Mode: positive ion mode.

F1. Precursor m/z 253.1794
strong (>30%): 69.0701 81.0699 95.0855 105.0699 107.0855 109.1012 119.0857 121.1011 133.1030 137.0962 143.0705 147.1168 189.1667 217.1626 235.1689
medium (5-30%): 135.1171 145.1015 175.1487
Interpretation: Ion formula C15H25O3+; adduct and structure open. Confidence 1.00. tR 198 s.
Peak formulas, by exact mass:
69.0701 = C5H9+
81.0699 = C6H9+
95.0855 = C7H11+
105.0699 = C8H9+
107.0855 = C8H11+
109.1012 = C8H13+
119.0857 = C9H11+
121.1011 = C9H13+
135.1171 = C10H15+
137.0962 = C9H13O+
143.0705 = C7H11O3+
147.1168 = C11H15+
175.1487 = C13H19+ loss of C2H6O3
235.1689 = C15H23O2+ loss of H2O

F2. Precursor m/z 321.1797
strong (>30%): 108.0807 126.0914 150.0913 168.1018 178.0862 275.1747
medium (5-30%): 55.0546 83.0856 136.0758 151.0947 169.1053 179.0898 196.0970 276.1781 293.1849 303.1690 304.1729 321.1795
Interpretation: C17H25N2O4+; most likely C17H24N2O4 as [M+H]+. No structure assigned. Confidence 0.92. tR 191 s.
Peak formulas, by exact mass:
55.0546 = C4H7+
83.0856 = C6H11+
108.0807 = C7H10N+
126.0914 = C7H12NO+
136.0758 = C8H10NO+
150.0913 = C9H12NO+
168.1018 = C9H14NO2+
178.0862 = C10H12NO2+
196.0970 = C10H14NO3+
275.1747 = C16H23N2O2+ loss of CH2O2
293.1849 = C16H25N2O3+ loss of CO
303.1690 = C17H23N2O3+ loss of H2O
321.1795 = precursor

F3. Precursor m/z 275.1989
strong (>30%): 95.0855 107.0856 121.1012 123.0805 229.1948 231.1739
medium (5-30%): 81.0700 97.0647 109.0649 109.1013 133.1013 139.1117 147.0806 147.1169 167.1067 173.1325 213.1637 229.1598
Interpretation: Ion formula C18H27O2+; adduct and structure open. Confidence 1.00. tR 196 s.
Peak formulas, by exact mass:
81.0700 = C6H9+
95.0855 = C7H11+
97.0647 = C6H9O+
107.0856 = C8H11+
109.0649 = C7H9O+
109.1013 = C8H13+
121.1012 = C9H13+
123.0805 = C8H11O+
133.1013 = C10H13+
139.1117 = C9H15O+
147.0806 = C10H11O+
147.1169 = C11H15+
167.1067 = C10H15O2+
173.1325 = C13H17+
213.1637 = C16H21+ loss of C2H6O2
229.1598 = C16H21O+ loss of C2H6O
229.1948 = C17H25+ loss of CH2O2
231.1739 = C16H23O+ loss of C2H4O

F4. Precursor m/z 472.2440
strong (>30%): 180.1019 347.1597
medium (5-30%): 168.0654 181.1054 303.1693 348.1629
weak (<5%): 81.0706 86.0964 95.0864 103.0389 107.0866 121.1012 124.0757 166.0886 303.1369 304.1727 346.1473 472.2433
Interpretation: Not annotated. tR 197 s.

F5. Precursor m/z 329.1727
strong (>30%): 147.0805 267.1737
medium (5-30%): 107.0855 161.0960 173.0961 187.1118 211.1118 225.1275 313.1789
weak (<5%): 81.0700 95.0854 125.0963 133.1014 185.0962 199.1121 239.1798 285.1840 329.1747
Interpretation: Ion formula C20H25O4+; adduct and structure open. Confidence 1.00. tR 188 s.
Peak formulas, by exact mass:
95.0854 = C7H11+
107.0855 = C8H11+
133.1014 = C10H13+
147.0805 = C10H11O+
161.0960 = C11H13O+
173.0961 = C12H13O+
187.1118 = C13H15O+
199.1121 = C14H15O+
211.1118 = C15H15O+
225.1275 = C16H17O+
267.1737 = C19H23O+ loss of CH2O3
285.1840 = C19H25O2+ loss of CO2
329.1747 = precursor

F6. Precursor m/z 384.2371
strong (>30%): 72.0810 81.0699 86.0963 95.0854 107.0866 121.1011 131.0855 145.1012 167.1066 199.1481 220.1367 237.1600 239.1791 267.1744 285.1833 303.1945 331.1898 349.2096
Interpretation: Ion formula C20H34NO6+; adduct and structure open. Confidence 1.00. tR 188 s.
Peak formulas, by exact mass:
81.0699 = C6H9+
95.0854 = C7H11+
107.0866 = C8H11+
121.1011 = C9H13+
131.0855 = C10H11+
145.1012 = C11H13+
167.1066 = C10H15O2+
199.1481 = C15H19+
239.1791 = C18H23+
267.1744 = C19H23O+
285.1833 = C19H25O2+ loss of CH9NO4
303.1945 = C19H27O3+ loss of CH7NO3
331.1898 = C20H27O4+ loss of 2 H2O + NH3

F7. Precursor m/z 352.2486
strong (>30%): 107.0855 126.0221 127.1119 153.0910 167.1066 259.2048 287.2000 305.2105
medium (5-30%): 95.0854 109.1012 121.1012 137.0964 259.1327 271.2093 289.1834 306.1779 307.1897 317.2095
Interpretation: C20H34NO4+; most likely C20H30O4 as [M+NH4]+. No structure assigned. Confidence 0.93. tR 195 s.
Ranked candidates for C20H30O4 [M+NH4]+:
9,13-Epidioxy-8(14)-abieten-18-oic acid, CC(C)C12C=C3CCC4C(C)(C(=O)O)CCCC4(C)C3(CC1)OO2 14%
something else 86%
Peak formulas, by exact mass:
95.0854 = C7H11+
107.0855 = C8H11+
109.1012 = C8H13+
121.1012 = C9H13+
127.1119 = C8H15O+
137.0964 = C9H13O+
153.0910 = C9H13O2+
167.1066 = C10H15O2+
259.2048 = C18H27O+ loss of C2H7NO3
287.2000 = C19H27O2+ loss of CH7NO2
305.2105 = C19H29O3+ loss of CH5NO
307.1897 = C18H27O4+ loss of C2H7N
317.2095 = C20H29O3+ loss of H2O + NH3

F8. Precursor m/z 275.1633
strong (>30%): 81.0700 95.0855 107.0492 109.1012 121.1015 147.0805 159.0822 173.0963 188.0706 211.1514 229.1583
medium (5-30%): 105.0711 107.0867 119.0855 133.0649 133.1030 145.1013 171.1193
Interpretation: Unknown. tR 192 s.

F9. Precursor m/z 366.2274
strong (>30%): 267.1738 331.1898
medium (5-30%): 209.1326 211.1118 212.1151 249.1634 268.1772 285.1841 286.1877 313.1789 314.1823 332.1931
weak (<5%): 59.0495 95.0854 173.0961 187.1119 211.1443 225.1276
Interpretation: C20H32NO5+; most likely C20H28O5 as [M+NH4]+. No structure assigned. Class: Prenol lipids. Confidence 0.95. tR 199 s.
Peak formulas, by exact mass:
173.0961 = C12H13O+
187.1119 = C13H15O+
249.1634 = C19H21+
267.1738 = C19H23O+ loss of CH9NO4
285.1841 = C19H25O2+ loss of CH7NO3
313.1789 = C20H25O3+ loss of 2 H2O + NH3
331.1898 = C20H27O4+ loss of H2O + NH3

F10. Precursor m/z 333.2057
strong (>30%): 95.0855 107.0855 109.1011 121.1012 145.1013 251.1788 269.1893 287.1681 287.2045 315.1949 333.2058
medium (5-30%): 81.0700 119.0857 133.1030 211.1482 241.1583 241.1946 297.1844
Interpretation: Ion formula C20H29O4+; adduct and structure open. Confidence 1.00. tR 192 s.
Peak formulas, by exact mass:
81.0700 = C6H9+
95.0855 = C7H11+
107.0855 = C8H11+
109.1011 = C8H13+
119.0857 = C9H11+
121.1012 = C9H13+
145.1013 = C11H13+
211.1482 = C16H19+
241.1583 = C17H21O+ loss of C3H8O3
241.1946 = C18H25+ loss of C2H4O4
251.1788 = C19H23+ loss of CH6O4
269.1893 = C19H25O+ loss of CH2O2 + H2O
297.1844 = C20H25O2+ loss of 2 H2O
315.1949 = C20H27O3+ loss of H2O
333.2058 = precursor

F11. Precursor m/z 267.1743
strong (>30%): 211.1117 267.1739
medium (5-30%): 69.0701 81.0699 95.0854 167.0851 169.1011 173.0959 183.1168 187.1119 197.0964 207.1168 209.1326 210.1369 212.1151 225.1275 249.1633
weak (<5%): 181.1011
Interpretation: Ion formula C19H23O+; adduct and structure open. Confidence 0.99. tR 200 s.
Peak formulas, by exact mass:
69.0701 = C5H9+
81.0699 = C6H9+
95.0854 = C7H11+
167.0851 = C13H11+
169.1011 = C13H13+ loss of C6H10O
173.0959 = C12H13O+ loss of C7H10
181.1011 = C14H13+ loss of C5H10O
183.1168 = C14H15+ loss of C5H8O
187.1119 = C13H15O+ loss of C6H8
197.0964 = C14H13O+ loss of C5H10
207.1168 = C16H15+ loss of C3H8O
209.1326 = C16H17+ loss of C3H6O
211.1117 = C15H15O+ loss of C4H8
225.1275 = C16H17O+ loss of C3H6
249.1633 = C19H21+ loss of H2O
267.1739 = precursor

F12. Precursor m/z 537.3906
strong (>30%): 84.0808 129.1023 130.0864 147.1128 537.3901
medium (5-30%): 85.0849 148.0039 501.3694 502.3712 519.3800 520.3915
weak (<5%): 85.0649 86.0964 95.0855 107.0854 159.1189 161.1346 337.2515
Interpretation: C30H53N2O6+; most likely C30H52N2O6 as [M+H]+. No structure assigned. Class: Steroids and steroid derivatives. Confidence 0.98. tR 190 s.
Ranked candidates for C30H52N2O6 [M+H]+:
Lys-bMCA, CC(CCC(=O)NC(CCCCN)C(=O)O)C1CCC2C3C(O)C(O)C4CC(O)CCC4(C)C3CCC12C (in silico) 7%
Lys-CA, CC(CCC(=O)NC(CCCCN)C(=O)O)C1CCC2C3C(O)CC4CC(O)CCC4(C)C3CC(O)C12C 5%
something else 88%
Peak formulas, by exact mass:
84.0808 = C5H10N+
85.0649 = C5H9O+
86.0964 = C5H12N+
95.0855 = C7H11+
107.0854 = C8H11+
129.1023 = C6H13N2O+
130.0864 = C6H12NO2+
147.1128 = C6H15N2O2+
501.3694 = C30H49N2O4+ loss of 2 H2O
519.3800 = C30H51N2O5+ loss of H2O
537.3901 = precursor

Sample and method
Source: Mus musculus
Mass spectrometer: Q-Exactive
Preparation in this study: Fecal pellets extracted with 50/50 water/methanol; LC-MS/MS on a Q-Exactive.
Sample metadata: material: feces; treatment: intermittent hypoxia (IHH); medium: high-fat diet; time: collection 12; latitude and longitude as deposited: 32.84 N, 117.26 W; extract: 50/50 water/methanol; cage: 2; genotype: LDLR knockout; setting: In chamber; dose: 8 weeks
Title: Mouse Fecal Metabolites
